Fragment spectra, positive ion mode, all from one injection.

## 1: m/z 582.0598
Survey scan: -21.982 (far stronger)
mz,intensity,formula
97.0283,541,C5H5O2+
119.0103,144,C5H4NaO2+
120.9658,259,
129.0954,64,
136.0620,367,C5H6N5+
158.0439,294,
200.9324,927,
216.9884,150,
234.9975,230,
250.0927,713,
296.9532,222,
314.9653,132,
331.0169,79,
332.9747,181,
370.0513,999,
447.0076,91,
450.0197,164,
582.0654,294,C15H23N5NaO14P2+ precursor
-> Adenosine 5'-diphosphoribose, Nc1ncnc2c1ncn2C1OC(COP(=O)(O)OP(=O)(O)OCC2OC(O)C(O)C2O)C(O)C1O or a close isomer (C15H23N5O14P2, [M+Na]+). Retention time: 9.6 min. CE 40.
Candidates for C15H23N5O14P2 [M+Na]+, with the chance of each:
  Adenosine 5'-diphosphoribose, Nc1ncnc2c1ncn2C1OC(COP(=O)(O)OP(=O)(O)OCC2OC(O)C(O)C2O)C(O)C1O 0.42
  not listed 0.58

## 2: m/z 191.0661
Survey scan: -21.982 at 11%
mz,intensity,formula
59.0492,135,C3H7O+
70.0287,929,C3H4NO+
73.0645,85,C4H9O+
74.0235,683,C2H4NO2+
76.0391,999,C2H6NO2+
88.0393,495,C3H6NO2+
98.0602,77,C5H8NO+
99.0634,147,
110.0236,354,C5H4NO2+
116.0709,121,C5H10NO2+
117.0738,230,
131.0451,122,C4H7N2O3+
145.0606,990,C5H9N2O3+
149.0230,93,
150.0265,490,
156.0293,155,C6H6NO4+
173.0559,87,C6H9N2O4+
191.0659,403,C6H11N2O5+ precursor
-> Ion C6H11N2O5+, likely [M+H]+ of C6H10N2O5; structure open. Retention time: 9.7 min. CE 40.
Candidates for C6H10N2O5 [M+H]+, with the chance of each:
  H-ASP(GLY-OH)-OH, NC(CC(=O)NCC(=O)O)C(=O)O 0.10
  NC(CC(=O)O)C(=O)NCC(=O)O 0.06
  not listed 0.84

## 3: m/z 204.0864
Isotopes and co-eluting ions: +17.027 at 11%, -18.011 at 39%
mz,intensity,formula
60.0444,36,
61.0286,21,
69.0335,24,
81.0334,30,
84.0443,240,C4H6NO+
85.0283,34,
96.0443,173,C5H6NO+
97.0283,50,C5H5O2+
98.0601,152,C5H8NO+
109.0282,54,C6H5O2+
124.0871,69,
126.0548,443,C6H8NO2+
127.0384,51,C6H7O3+
138.0548,999,C7H8NO2+
144.0653,342,C6H10NO3+
168.0649,148,C8H10NO3+
186.0760,104,C8H12NO4+
204.0864,77,C8H14NO5+ precursor
-> Ion formula C8H14NO5+; adduct and structure open. Retention time: 9.7 min. CE 40.

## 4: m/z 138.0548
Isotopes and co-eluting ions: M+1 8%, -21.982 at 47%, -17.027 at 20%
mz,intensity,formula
68.0497,30,
69.0335,287,C4H5O+
82.0650,95,C5H8N+
93.0447,31,
96.0443,999,C5H6NO+
97.0285,55,C5H5O2+
110.0604,51,C6H8NO+
110.0713,62,
111.0556,22,
138.0551,853,C7H8NO2+ precursor
-> Ion formula C7H8NO2+; adduct and structure open. Possibly formed in the source. Retention time: 9.7 min. CE 40.

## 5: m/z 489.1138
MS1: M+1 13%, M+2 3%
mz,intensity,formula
60.0808,22,C3H10N+ protonated trimethylamine
86.0963,127,C5H12N+
104.1067,21,C5H14NO+ choline
112.0505,36,C4H6N3O+ (*n1ccc(N)nc1=O)
124.9998,59,C2H6O4P+
166.0624,28,C5H13NO3P+ (*P(=O)([O-])OCC[N+](C)(C)C)
184.0732,999,C5H15NO4P+ phosphocholine head group
226.0816,34,C9H12N3O4+ (*CC1OC(n2ccc(N)nc2=O)C(O)C1O)
264.0394,397,
360.0599,188,
378.0708,123,C10H22NO10P2+
489.1146,81,C14H27N4O11P2+ precursor
-> [M+H]+ of Citicoline (C14H26N4O11P2); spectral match. O=c1nc(N)ccn1C1OC(COP(=O)(O)OP(=O)([O-])OCC[N+](C)(C)C)C(O)C1O. Retention time: 9.7 min. CE 40.

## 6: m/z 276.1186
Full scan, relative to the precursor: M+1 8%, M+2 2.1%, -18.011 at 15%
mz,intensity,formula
83.0603,99,C4H7N2+
84.0443,999,C4H6NO+
101.0708,94,C4H9N2O+
102.0549,72,C4H8NO2+
129.0658,49,C5H9N2O2+
130.0497,769,C5H8NO3+
147.0761,379,C5H11N2O3+
148.0595,50,C5H10NO4+
161.0966,31,
168.0655,37,
213.0863,40,C9H13N2O4+
233.1895,40,
234.1852,287,
240.0981,35,
241.0807,132,C10H13N2O5+
258.1078,338,C10H16N3O5+
259.0926,118,C10H15N2O6+
276.1186,110,C10H18N3O6+ precursor
-> Ion formula C10H18N3O6+; adduct and structure open. Retention time: 9.7 min. CE 40.

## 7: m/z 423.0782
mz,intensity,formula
90.0548,317,C3H8NO2+
90.0914,41,C4H12NO+
99.1008,31,
114.0661,238,C4H8N3O+
122.9955,63,
123.0111,66,
123.9790,62,CH3NO4P+
194.0327,58,C4H9N3O4P+
195.0175,48,
212.0430,999,C4H11N3O5P+
212.0651,58,
212.0708,54,
212.0944,955,
-> Ion formula C8H21N6O10P2+; adduct and structure open. Retention time: 9.7 min. CE 40.

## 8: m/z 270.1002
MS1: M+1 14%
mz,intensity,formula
56.0496,173,C3H6N+
88.0214,752,C3H6NS+
134.0268,999,C4H8NO2S+
163.0828,43,
270.0998,570,C9H20NO6S+ precursor
-> Ion C9H20NO6S+, likely [M+H]+ of C9H19NO6S; structure open. Retention time: 9.7 min. CE 40.
Candidates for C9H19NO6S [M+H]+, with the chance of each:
  NC(CCSCC(O)C(O)C(O)CO)C(=O)O (in silico) 0.18
  not listed 0.82

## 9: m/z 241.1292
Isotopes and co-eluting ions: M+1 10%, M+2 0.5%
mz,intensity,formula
69.0335,27,
83.0602,32,
86.0599,137,C4H8NO+ (*C(=O)CCCN)
93.0445,31,
95.0602,162,C5H7N2+
110.0711,951,C5H8N3+ histidine immonium
156.0766,999,C6H10N3O2+ (*NC(Cc1cnc[nH]1)C(=O)O)
223.1181,47,C10H15N4O2+
227.1973,79,
-> Homocarnosine, NCCCC(=O)NC(Cc1cnc[nH]1)C(=O)O; C10H16N4O3, [M+H]+. No standard was run. Retention time: 9.7 min. CE 40.
Candidates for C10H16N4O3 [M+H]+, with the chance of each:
  Homocarnosine, NCCCC(=O)NC(Cc1cnc[nH]1)C(=O)O 0.96
  not listed 0.04

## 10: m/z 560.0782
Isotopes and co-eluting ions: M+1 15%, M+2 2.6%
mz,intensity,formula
97.0281,77,C5H5O2+
136.0616,999,C5H6N5+
348.0698,272,C10H15N5O7P+
428.0353,66,
-> Adenosine 5'-diphosphoribose, Nc1ncnc2c1ncn2C1OC(COP(=O)(O)OP(=O)(O)OCC(O)C(O)C(O)C=O)C(O)C1O or a close isomer (C15H23N5O14P2, [M+H]+). Retention time: 9.7 min. CE 40.
Candidates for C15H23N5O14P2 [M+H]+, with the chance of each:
  Adenosine 5'-diphosphoribose, Nc1ncnc2c1ncn2C1OC(COP(=O)(O)OP(=O)(O)OCC2OC(O)C(O)C2O)C(O)C1O 0.13
  not listed 0.87

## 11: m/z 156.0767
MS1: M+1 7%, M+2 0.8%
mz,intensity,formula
83.0602,58,C4H7N2+ (*Cc1cnc[nH]1)
93.0446,40,C5H5N2+
95.0601,61,C5H7N2+
110.0711,999,C5H8N3+ histidine immonium
156.0766,175,C6H10N3O2+ precursor
-> [M+H]+, C6H9N3O2, NC(Cc1cnc[nH]1)C(=O)O, histidine [level 2] Possibly an in-source product of scan 9. Retention time: 9.8 min. CE 40.

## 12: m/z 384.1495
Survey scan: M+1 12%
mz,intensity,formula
84.0444,155,C4H6NO+
91.0574,41,
96.0443,105,C5H6NO+
98.0598,90,C5H8NO+
109.0283,38,
126.0548,393,C6H8NO2+
138.0548,999,C7H8NO2+
144.0653,266,C6H10NO3+
168.0658,231,C8H10NO3+
186.0756,260,C8H12NO4+
204.0864,747,C8H14NO5+
216.2675,36,
226.9722,220,
304.2711,69,
304.3083,60,
361.0273,70,
-> Gal.beta.1-4GlcNAc, CC(=O)NC1C(O)OC(CO)C(OC2OC(CO)C(O)C(O)C2O)C1O or a close isomer (C14H25NO11, [M+H]+). Retention time: 9.8 min. CE 40.
Candidates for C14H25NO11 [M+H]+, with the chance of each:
  Gal.beta.1-4GlcNAc, CC(=O)NC1C(O)OC(CO)C(OC2OC(CO)C(O)C(O)C2O)C1O 0.27
  Glycan Lacto-N-biose, CC(=O)NC1C(O)OC(CO)C(O)C1OC1OC(CO)C(O)C(O)C1O 0.14
  beta-Galp-(1->6)-GlcNAcp, CC(=O)NC1C(O)OC(COC2OC(CO)C(O)C(O)C2O)C(O)C1O 0.07
  beta-GalpNAc-(1->2)-Galp, CC(=O)NC1C(OC2C(O)OC(CO)C(O)C2O)OC(CO)C(O)C1O 0.03
  not listed 0.49

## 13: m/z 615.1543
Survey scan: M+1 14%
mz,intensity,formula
72.0799,28,
112.0504,999,C4H6N3O+
324.0591,98,C9H15N3O8P+
410.4706,27,
-> Ion formula C20H32N4O16P+; adduct and structure open. Retention time: 9.8 min. CE 40.

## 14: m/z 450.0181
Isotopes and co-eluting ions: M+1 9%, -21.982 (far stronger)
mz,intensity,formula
92.9958,25,
97.0283,286,C5H5O2+
119.0103,39,C5H4NaO2+
120.9658,69,
136.0617,376,C5H6N5+ protonated adenine
158.0428,30,
198.9775,51,
200.9111,49,
200.9321,999,
216.9867,216,C5H7NaO6P+
234.9957,27,
250.0929,332,
296.9532,440,
314.9632,206,
376.3050,31,
450.0181,270,C10H15N5NaO10P2+ precursor
-> Level 2: Adenosine 5'-diphosphate | C10H15N5O10P2 | [M+Na]+ | Nc1ncnc2c1ncn2C1OC(COP(=O)(O)OP(=O)(O)O)C(O)C1O. Retention time: 9.8 min. CE 40.

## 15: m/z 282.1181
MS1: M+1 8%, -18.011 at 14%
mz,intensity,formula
56.0498,136,C3H6N+
69.0336,92,C4H5O+
74.0599,452,C3H8NO+
85.0281,291,C4H5O2+
98.0604,143,C5H8NO+
102.0546,371,C4H8NO2+
116.0707,87,C5H10NO2+
120.0654,999,C4H10NO3+
134.0962,67,C9H12N+
144.0656,98,C6H10NO3+
162.0754,119,C6H12NO4+
179.1204,60,
186.0754,70,C8H12NO4+
231.8070,128,
246.0961,126,C10H16NO6+
264.1092,160,
282.1176,136,C10H20NO8+ precursor
-> Ion C10H20NO8+, likely [M+H]+ of C10H19NO8; structure open. Retention time: 9.8 min. CE 40.
Candidates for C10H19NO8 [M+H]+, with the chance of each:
  CC(O)C(NC1OC(CO)C(O)C(O)C1O)C(=O)O 0.17
  O-(alpha-mannosyl)-threonine, CC(OC1OC(CO)C(O)C(O)C1O)C(N)C(=O)O 0.10
  CC(O)C(NC1(CO)OC(CO)C(O)C1O)C(=O)O 0.05
  not listed 0.68

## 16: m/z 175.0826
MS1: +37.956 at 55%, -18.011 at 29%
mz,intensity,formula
60.0557,999,
70.0286,91,C3H4NO+
87.0552,670,C3H7N2O+
88.0393,151,C3H6NO2+
98.0240,75,C4H4NO2+
98.9842,232,
99.0076,78,
112.0505,127,C4H6N3O+
114.0916,231,
115.0505,110,C4H7N2O2+
116.0341,346,C4H6NO3+
119.0857,99,
133.0611,95,C4H9N2O3+
133.1016,76,
156.9821,91,
157.0727,72,C5H9N4O2+
158.0560,369,C5H8N3O3+
175.0828,703,C5H11N4O3+ precursor
-> Ion C5H11N4O3+, likely [M+H]+ of C5H10N4O3; structure open. Likely class: Carboxylic acids and derivatives. Retention time: 9.8 min. CE 40.
Candidates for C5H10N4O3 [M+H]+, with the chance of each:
  N=C(N)NC(CC(N)=O)C(=O)O (in silico) 0.14
  N=C(N)NC(=O)CC(N)C(=O)O (in silico) 0.08
  not listed 0.78

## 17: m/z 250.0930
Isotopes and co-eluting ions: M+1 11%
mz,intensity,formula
69.0334,25,C4H5O+
97.0283,576,C5H5O2+
136.0617,284,C5H6N5+
162.0770,18,
250.0931,999,C10H12N5O3+ precursor
-> Ion formula C10H12N5O3+; adduct and structure open. Retention time: 9.8 min. CE 40.

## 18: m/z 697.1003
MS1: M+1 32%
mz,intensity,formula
97.0283,52,C5H5O2+
137.0457,999,C5H5N4O+
349.0542,139,
-> Ion formula C20H27N8O16P2+; adduct and structure open. Likely class: Purine nucleotides. Retention time: 9.8 min. CE 40.
Candidates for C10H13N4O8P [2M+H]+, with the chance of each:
  Inosine-5'-monophosphate, O=c1nc[nH]c2c1ncn2C1OC(COP(=O)(O)O)C(O)C1O 0.30
  not listed 0.70

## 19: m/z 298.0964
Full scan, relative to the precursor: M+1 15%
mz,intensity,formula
61.0107,92,C2H5S+
75.0263,57,C3H7S+
97.0284,33,C5H5O2+
136.0617,999,C5H6N5+ protonated adenine
145.0317,39,C6H9O2S+
163.0422,38,C6H11O3S+ (*C1OC(CSC)C(O)C1O)
298.0965,190,C11H16N5O3S+ precursor
-> [M+H]+ of 5'-methylthioadenosine (C11H15N5O3S); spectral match. CSCC1OC(n2cnc3c(N)ncnc32)C(O)C1O. Retention time: 9.8 min. CE 40.

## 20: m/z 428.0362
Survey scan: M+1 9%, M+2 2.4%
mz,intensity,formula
97.0282,46,C5H5O2+
136.0617,999,C5H6N5+
348.0710,38,
428.0366,34,C10H16N5O10P2+ precursor
-> Ion formula C10H16N5O10P2+; adduct and structure open. Likely class: Purine nucleotides. Retention time: 9.9 min. CE 40.

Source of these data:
Mass spectrometer: Thermo Q Exactive HF-X Orbitrap
Method: data-dependent MS/MS, positive mode
Run type: pooled QC
Sample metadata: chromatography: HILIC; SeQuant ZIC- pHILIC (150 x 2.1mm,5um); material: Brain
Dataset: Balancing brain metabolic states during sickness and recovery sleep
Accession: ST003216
